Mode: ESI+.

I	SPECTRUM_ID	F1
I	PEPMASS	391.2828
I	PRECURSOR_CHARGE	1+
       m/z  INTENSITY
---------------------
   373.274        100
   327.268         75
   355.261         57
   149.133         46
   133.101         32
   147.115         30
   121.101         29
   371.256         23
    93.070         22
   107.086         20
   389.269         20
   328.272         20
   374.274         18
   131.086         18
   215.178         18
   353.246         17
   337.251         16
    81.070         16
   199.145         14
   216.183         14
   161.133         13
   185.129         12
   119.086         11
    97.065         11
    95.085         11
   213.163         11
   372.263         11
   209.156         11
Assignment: Ion C24H39O4+, likely [M+H]+ of C24H38O4; structure open. Class: Steroids and steroid derivatives. Elutes at 3.4 min.
Candidates for C24H38O4 [M+H]+, with the chance of each: 12-Ketolithocholic acid, CC(CCC(=O)O)C1CCC2C3CCC4CC(O)CCC4(C)C3CC(=O)C12C (0.20); 3beta-Hydroxy-11-oxo-5beta-cholan-24-oic Acid, CC(CCC(=O)O)C1CCC2C3CCC4CC(O)CCC4(C)C3C(=O)CC12C (0.06); 3a,7k-chenodeoxy-cholic-acid, CC(CCC(=O)O)C1CCC2C3C(=O)CC4CC(O)CCC4(C)C3CCC12C (0.06); 7beta-Hydroxy-12-oxo-5beta-cholan-24-oic Acid, CC(CCC(=O)O)C1CCC2C3C(O)CC4CCCCC4(C)C3CC(=O)C12C (0.03); not listed (0.65)
Fragment ions: 81.070 C6H9+; 93.070 C7H9+; 95.085 C7H11+; 97.065 C6H9O+; 107.086 C8H11+; 119.086 C9H11+; 121.101 C9H13+; 131.086 C10H11+; 133.101 C10H13+; 149.133 C11H17+; 213.163 C16H21+; 215.178 C16H23+; 327.268 C23H35O+ (loss of CH2O2 + H2O); 337.251 C24H33O+ (loss of 3 H2O); 355.261 C24H35O2+ (loss of 2 H2O); 373.274 C24H37O3+ (loss of H2O)

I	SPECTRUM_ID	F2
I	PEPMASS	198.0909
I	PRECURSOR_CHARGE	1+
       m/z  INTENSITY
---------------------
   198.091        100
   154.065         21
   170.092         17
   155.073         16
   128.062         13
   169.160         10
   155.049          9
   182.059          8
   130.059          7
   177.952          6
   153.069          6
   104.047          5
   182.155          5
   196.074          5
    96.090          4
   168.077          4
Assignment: Ion C13H12NO+, likely [M+H]+ of C13H11NO; structure open. Elutes at 3.4 min.
Fragment ions: 128.062 C10H8+•; 153.069 C12H9+ (loss of CH3NO); 154.065 C11H8N+ (loss of C2H4O); 155.049 C11H7O+ (loss of C2H5N); 155.073 C11H9N+•; 182.059 C12H8NO+ (loss of CH4); 198.091 precursor

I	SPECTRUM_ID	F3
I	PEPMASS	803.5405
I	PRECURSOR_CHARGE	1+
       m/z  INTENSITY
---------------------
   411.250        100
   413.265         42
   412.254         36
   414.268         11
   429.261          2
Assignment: The ion is C48H76NaO8+. Class: Steroids and steroid derivatives. Elutes at 3.5 min.
Candidates for C24H38O4 [2M+Na]+, with the chance of each: 7alpha-hydroxy-3-oxo-5beta-cholan-24-oate, CC(CCC(=O)O)C1CCC2C3C(O)CC4CC(=O)CCC4(C)C3CCC12C (0.30); Apocholic acid, CC(CCC(=O)O)C1CCC2=C3CCC4CC(O)CCC4(C)C3CC(O)C21C (0.18); CC(CCC(=O)O)C1CCC2C3CC(=O)C4CC(O)CCC4(C)C3CCC12C (0.14); 3beta-Hydroxy-11-oxo-5beta-cholan-24-oic Acid, CC(CCC(=O)O)C1CCC2C3CCC4CC(O)CCC4(C)C3C(=O)CC12C (0.06); not listed (0.32)
Fragment ions: 413.265 C24H38NaO4+

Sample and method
Organism: Homo sapiens
Acquired on: maXis
Treatment: diet with more than 30 types of plants
Method: maXis QTOF LC-MS
Study: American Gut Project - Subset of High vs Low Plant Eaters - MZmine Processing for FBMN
